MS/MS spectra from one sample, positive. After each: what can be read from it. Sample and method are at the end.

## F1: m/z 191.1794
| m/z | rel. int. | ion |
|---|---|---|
| 55.0546 | 4 | C4H7+ |
| 57.0702 | 7 | C4H9+ |
| 59.0494 | 23 |  |
| 69.0700 | 3 |  |
| 73.0285 | 3 |  |
| 79.0543 | 2 |  |
| 83.0856 | 11 | C6H11+ |
| 85.1013 | 3 |  |
| 89.0598 | 4 |  |
| 91.0543 | 6 | C7H7+ |
| 93.0700 | 14 | C7H9+ loss of C7H14 |
| 95.0855 | 5 | C7H11+ loss of C7H12 |
| 97.1013 | 2 |  |
| 105.0701 | 4 |  |
| 107.0856 | 28 | C8H11+ loss of C6H12 |
| 109.1013 | 5 | C8H13+ loss of C6H10 |
| 119.0857 | 15 | C9H11+ loss of C5H12 |
| 121.1013 | 29 | C9H13+ loss of C5H10 |
| 133.1015 | 4 | C10H13+ loss of C4H10 |
| 135.1169 | 100 | C10H15+ loss of C4H8 |
| 137.0597 | 4 |  |
| 137.0962 | 2 |  |
| 145.1010 | 3 |  |
| 148.1247 | 4 |  |
| 149.1325 | 11 | C11H17+ loss of C3H6 |
| 173.0598 | 4 |  |
| 173.0963 | 5 |  |
| 191.1796 | 44 | C14H23+ (precursor) |
Result: Composition C14H23+; not identified further. (p = 1.00). Observed at 18.6 min.

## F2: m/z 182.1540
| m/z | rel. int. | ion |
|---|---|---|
| 58.0291 | 2 | C2H4NO+ |
| 67.0545 | 1 | C5H7+ |
| 69.0700 | 8 | C5H9+ |
| 81.0700 | 2 | C6H9+ |
| 83.0855 | 1 | C6H11+ loss of C5H9NO |
| 84.0810 | 1 | C5H10N+ loss of C6H10O |
| 91.0543 | 1 | C7H7+ loss of C4H13NO |
| 93.0700 | 2 | C7H9+ loss of C4H11NO |
| 95.0856 | 1 | C7H11+ loss of C4H9NO |
| 98.0964 | 1 |  |
| 100.0758 | 2 | C5H10NO+ loss of C6H10 |
| 105.0699 | 2 | C8H9+ loss of C3H11NO |
| 107.0856 | 3 | C8H11+ loss of C3H9NO |
| 109.1013 | 13 | C8H13+ loss of C3H7NO |
| 112.0757 | 1 | C6H10NO+ loss of C5H10 |
| 114.0915 | 6 | C6H12NO+ loss of C5H8 |
| 121.1013 | 1 |  |
| 123.1169 | 2 | C9H15+ loss of C2H5NO |
| 126.0915 | 7 | C7H12NO+ loss of C4H8 |
| 133.1013 | 16 | C10H13+ loss of CH7NO |
| 135.1169 | 4 | C10H15+ loss of CH5NO |
| 138.1278 | 3 | C9H16N+ loss of C2H4O |
| 147.1169 | 2 | C11H15+ loss of H2O + NH3 |
| 151.1119 | 7 | C10H15O+ loss of CH5N |
| 153.1275 | 6 | C10H17O+ loss of CH3N |
| 164.1436 | 1 | C11H18N+ loss of H2O |
| 165.1276 | 1 | C11H17O+ loss of NH3 |
| 182.1541 | 100 | C11H20NO+ (precursor) |
Result: Ion C11H20NO+, likely [M+H]+ of C11H19NO; structure open. (p = 0.83). Observed at 18.6 min.

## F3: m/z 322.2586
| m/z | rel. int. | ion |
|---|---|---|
| 57.0702 | 14 | C4H9+ |
| 59.0494 | 100 | C3H7O+ |
| 115.0754 | 37 | C6H11O2+ |
| 115.1119 | 54 | C7H15O+ |
| 117.0911 | 9 | C6H13O2+ |
| 137.0595 | 8 | C8H9O2+ |
| 153.0550 | 32 |  |
| 153.8892 | 4 |  |
| 168.0659 | 13 |  |
| 173.1537 | 59 | C10H21O2+ |
| 191.1273 | 5 | C9H19O4+ |
| 191.1419 | 5 |  |
| 192.8939 | 5 |  |
| 305.2321 | 8 | C16H33O5+ loss of NH3 |
Result: Ion C16H36NO5+, likely [M+NH4]+ of C16H32O5; structure open. (p = 0.97). Observed at 18.8 min.

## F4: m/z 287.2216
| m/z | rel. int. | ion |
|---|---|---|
| 63.0112 | 8 |  |
| 64.9884 | 7 |  |
| 69.0701 | 25 | C5H9+ |
| 92.0086 | 6 |  |
| 111.1169 | 100 | C8H15+ |
| 128.8579 | 7 |  |
| 138.8732 | 7 |  |
| 199.1692 | 8 | C12H23O2+ loss of C4H8O2 |
| 217.0860 | 30 |  |
| 265.9691 | 6 |  |
| 270.9756 | 12 |  |
Result: Composition C16H31O4+; not identified further. Another ion of the same compound would help confirm this. (p = 0.92). Observed at 18.8 min.

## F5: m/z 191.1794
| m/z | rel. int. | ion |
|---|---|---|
| 55.0546 | 5 | C4H7+ |
| 57.0702 | 7 | C4H9+ |
| 59.0494 | 16 |  |
| 69.0700 | 7 | C5H9+ |
| 73.0285 | 2 |  |
| 79.0543 | 3 |  |
| 83.0856 | 12 | C6H11+ |
| 85.1012 | 4 | C6H13+ |
| 89.0597 | 5 |  |
| 91.0543 | 7 | C7H7+ |
| 93.0700 | 16 | C7H9+ loss of C7H14 |
| 95.0856 | 5 | C7H11+ loss of C7H12 |
| 105.0699 | 6 | C8H9+ loss of C6H14 |
| 107.0856 | 38 | C8H11+ loss of C6H12 |
| 109.1012 | 4 |  |
| 119.0857 | 20 | C9H11+ loss of C5H12 |
| 120.0935 | 4 |  |
| 121.1013 | 25 | C9H13+ loss of C5H10 |
| 123.1169 | 3 |  |
| 133.1013 | 4 | C10H13+ loss of C4H10 |
| 135.1169 | 100 | C10H15+ loss of C4H8 |
| 137.0964 | 3 |  |
| 148.1250 | 3 |  |
| 149.1326 | 12 | C11H17+ loss of C3H6 |
| 173.0963 | 3 |  |
| 191.1796 | 35 | C14H23+ (precursor) |
Result: Composition C14H23+; not identified further. (p = 1.00). Observed at 18.9 min.

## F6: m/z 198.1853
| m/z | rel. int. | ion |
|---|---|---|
| 55.0546 | 12 | C4H7+ |
| 57.0702 | 9 | C4H9+ |
| 69.0701 | 19 | C5H9+ |
| 71.0856 | 6 | C5H11+ |
| 81.0699 | 14 | C6H9+ |
| 83.0856 | 57 | C6H11+ |
| 86.0602 | 10 |  |
| 93.0699 | 7 | C7H9+ |
| 95.0856 | 15 | C7H11+ |
| 97.0649 | 13 | C6H9O+ |
| 97.1013 | 35 | C7H13+ |
| 100.0758 | 18 | C5H10NO+ loss of C7H14 |
| 107.0856 | 21 | C8H11+ loss of C4H13NO |
| 109.1014 | 14 | C8H13+ loss of C4H11NO |
| 111.0807 | 16 | C7H11O+ loss of C5H13N |
| 111.1168 | 5 | C8H15+ loss of C4H9NO |
| 114.0915 | 16 | C6H12NO+ loss of C6H12 |
| 121.1012 | 17 | C9H13+ loss of C3H11NO |
| 123.1168 | 6 | C9H15+ loss of C3H9NO |
| 125.0962 | 11 | C8H13O+ loss of C4H11N |
| 128.1071 | 13 | C7H14NO+ loss of C5H10 |
| 135.1168 | 8 | C10H15+ loss of C2H9NO |
| 139.1118 | 9 | C9H15O+ loss of C3H9N |
| 139.1482 | 7 | C10H19+ loss of C2H5NO |
| 156.1749 | 7 |  |
| 163.1483 | 87 | C12H19+ loss of H2O + NH3 |
| 181.1588 | 51 | C12H21O+ loss of NH3 |
| 198.1854 | 100 | C12H24NO+ (precursor) |
Result: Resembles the [M+H-H2O]+ spectrum of 12-Hydroxy lauric acid (O=C(O)CCCCCCCCCCCO, m/z 199.1693); the precursor differs by +HN -O. Ion formula C12H24NO+. Probably O replaced by NH (such as acid to amide); the site is not known. Observed at 18.9 min.

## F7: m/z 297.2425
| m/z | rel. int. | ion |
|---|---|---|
| 57.0702 | 5 |  |
| 69.0700 | 5 |  |
| 79.0543 | 3 | C6H7+ |
| 81.0701 | 5 | C6H9+ |
| 83.0856 | 14 | C6H11+ |
| 85.1013 | 4 | C6H13+ |
| 93.0700 | 11 | C7H9+ |
| 95.0856 | 14 | C7H11+ |
| 97.0648 | 3 | C6H9O+ |
| 97.1012 | 4 | C7H13+ |
| 107.0856 | 25 | C8H11+ |
| 109.1012 | 14 | C8H13+ |
| 111.0806 | 5 | C7H11O+ |
| 119.0857 | 3 |  |
| 121.1013 | 24 | C9H13+ |
| 123.1169 | 6 | C9H15+ |
| 125.0962 | 6 | C8H13O+ |
| 135.1169 | 100 | C10H15+ |
| 137.1328 | 9 | C10H17+ |
| 141.0911 | 10 |  |
| 149.1329 | 11 | C11H17+ |
| 153.1275 | 15 | C10H17O+ |
| 167.1433 | 6 | C11H19O+ |
| 191.1795 | 61 | C14H23+ |
| 209.1902 | 40 | C14H25O+ loss of C4H8O2 |
| 235.2063 | 3 |  |
| 279.2321 | 3 |  |
| 297.2423 | 20 | C18H33O3+ (precursor) |
Result: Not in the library, but it fragments like FA 14:1 methyl ester offset by +56.0262 = +C3H4O. Formula C18H32O3, [M+H]+. Treat the relationship as a lead only. Observed at 18.9 min.

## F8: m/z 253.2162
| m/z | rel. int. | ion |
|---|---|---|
| 69.0700 | 2 |  |
| 83.0856 | 5 | C6H11+ |
| 87.0442 | 4 | C4H7O2+ |
| 95.0855 | 3 |  |
| 97.1014 | 2 |  |
| 107.0857 | 3 |  |
| 109.1012 | 2 |  |
| 113.0598 | 12 | C6H9O2+ |
| 125.0961 | 3 |  |
| 127.0754 | 17 | C7H11O2+ |
| 129.0910 | 5 | C7H13O2+ |
| 135.1169 | 10 | C10H15+ |
| 141.0911 | 100 | C8H13O2+ |
| 153.1274 | 5 | C10H17O+ |
| 155.1067 | 3 |  |
| 169.1224 | 11 | C10H17O2+ loss of C6H12 |
| 191.1796 | 5 | C14H23+ loss of C2H6O2 |
| 197.1538 | 52 | C12H21O2+ loss of C4H8 |
| 209.1901 | 9 | C14H25O+ loss of C2H4O |
| 253.2163 | 64 | C16H29O2+ (precursor) |
Result: Composition C16H29O2+; not identified further. (p = 0.98). Observed at 19.0 min.

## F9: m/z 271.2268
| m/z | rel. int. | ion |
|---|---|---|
| 57.0702 | 8 | C4H9+ |
| 69.0700 | 4 | C5H9+ |
| 73.0285 | 31 | C3H5O2+ |
| 83.0855 | 11 | C6H11+ |
| 85.1013 | 100 | C6H13+ |
| 95.0856 | 18 | C7H11+ |
| 97.1012 | 2 |  |
| 103.0753 | 2 |  |
| 107.0857 | 6 | C8H11+ |
| 109.1012 | 7 | C8H13+ |
| 111.0804 | 3 |  |
| 113.0962 | 9 | C7H13O+ |
| 121.1014 | 6 | C9H13+ |
| 125.0962 | 11 | C8H13O+ |
| 135.1169 | 29 | C10H15+ |
| 141.0910 | 4 | C8H13O2+ |
| 149.1326 | 3 |  |
| 153.1276 | 21 | C10H17O+ |
| 157.1225 | 82 | C9H17O2+ |
| 167.1432 | 6 | C11H19O+ |
| 169.1223 | 3 |  |
| 171.1379 | 3 |  |
| 191.1795 | 11 | C14H23+ loss of C2H8O3 |
| 197.1532 | 3 |  |
| 209.1901 | 24 | C14H25O+ loss of C2H6O2 |
| 229.2165 | 4 | C14H29O2+ loss of C2H2O |
| 253.2163 | 7 | C16H29O2+ loss of H2O |
| 271.2268 | 15 | C16H31O3+ (precursor) |
Result: Tentative composition C16H31O3+. (p = 0.63). Observed at 19.0 min.

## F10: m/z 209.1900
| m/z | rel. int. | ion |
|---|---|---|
| 57.0702 | 2 | C4H9+ |
| 59.0494 | 2 | C3H7O+ |
| 69.0700 | 1 | C5H9+ |
| 81.0699 | 1 | C6H9+ |
| 83.0491 | 1 | C5H7O+ |
| 83.0855 | 4 | C6H11+ |
| 85.0648 | 2 | C5H9O+ |
| 85.1012 | 2 | C6H13+ |
| 93.0701 | 1 | C7H9+ |
| 95.0856 | 9 | C7H11+ |
| 97.0650 | 2 | C6H9O+ |
| 97.1012 | 1 | C7H13+ |
| 107.0856 | 4 | C8H11+ |
| 109.0652 | 1 |  |
| 109.1014 | 5 | C8H13+ |
| 111.0804 | 3 | C7H11O+ loss of C7H14 |
| 121.1013 | 4 | C9H13+ loss of C5H12O |
| 123.1169 | 2 | C9H15+ loss of C5H10O |
| 125.0962 | 11 | C8H13O+ loss of C6H12 |
| 133.1013 | 1 |  |
| 135.1169 | 9 | C10H15+ loss of C4H10O |
| 139.1119 | 2 | C9H15O+ loss of C5H10 |
| 149.1326 | 2 | C11H17+ loss of C3H8O |
| 151.1483 | 3 | C11H19+ loss of C3H6O |
| 153.1275 | 19 | C10H17O+ loss of C4H8 |
| 167.1432 | 6 | C11H19O+ loss of C3H6 |
| 191.1795 | 4 | C14H23+ loss of H2O |
| 209.1902 | 100 | C14H25O+ (precursor) |
Result: Composition C14H25O+; not identified further. (p = 1.00) May be an in-source fragment of F7. Observed at 19.0 min.

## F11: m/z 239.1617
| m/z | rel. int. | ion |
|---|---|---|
| 91.0573 | 6 |  |
| 95.0856 | 6 | C7H11+ |
| 105.0700 | 8 | C8H9+ |
| 109.1011 | 9 | C8H13+ |
| 119.0854 | 19 | C9H11+ |
| 123.0803 | 9 | C8H11O+ |
| 133.0858 | 7 |  |
| 133.1013 | 6 | C10H13+ |
| 156.8706 | 5 |  |
| 163.1478 | 6 | C12H19+ loss of H5NaO3 |
| 183.1024 | 5 |  |
| 203.1790 | 4 |  |
| 216.2575 | 6 |  |
| 221.1175 | 6 |  |
| 221.1531 | 9 |  |
| 221.2602 | 5 |  |
| 223.7762 | 5 |  |
| 239.1620 | 100 | C12H24NaO3+ (precursor) |
Result: Ion C12H24NaO3+, likely [M+Na]+ of C12H24O3; structure open. Another ion of the same compound would help confirm this. (p = 0.91). Observed at 19.2 min.

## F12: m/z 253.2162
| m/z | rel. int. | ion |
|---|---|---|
| 57.0702 | 6 | C4H9+ |
| 61.0308 | 5 |  |
| 83.0856 | 7 | C6H11+ |
| 85.0649 | 7 | C5H9O+ |
| 91.0332 | 6 |  |
| 97.1017 | 7 | C7H13+ |
| 98.9842 | 10 |  |
| 109.1009 | 6 | C8H13+ |
| 113.0597 | 12 | C6H9O2+ |
| 127.0753 | 19 | C7H11O2+ |
| 135.1170 | 15 | C10H15+ |
| 136.9520 | 5 |  |
| 141.0910 | 100 | C8H13O2+ |
| 153.1279 | 7 | C10H17O+ |
| 169.1230 | 9 | C10H17O2+ loss of C6H12 |
| 191.1792 | 10 | C14H23+ loss of C2H6O2 |
| 197.1177 | 20 |  |
| 197.1537 | 55 | C12H21O2+ loss of C4H8 |
| 209.1907 | 25 | C14H25O+ loss of C2H4O |
| 236.1603 | 8 |  |
| 253.2163 | 77 | C16H29O2+ (precursor) |
Result: Composition C16H29O2+; not identified further. (p = 0.99). Observed at 19.3 min.

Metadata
Mass spectrometer: Q Exactive HF
Preparation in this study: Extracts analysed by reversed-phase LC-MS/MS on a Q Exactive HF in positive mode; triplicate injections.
Run details: run type: pooled QC; method: positive mode LC-MS/MS, Q Exactive HF
Data set: DOM Interlab-LCMS 2021 - Lab24
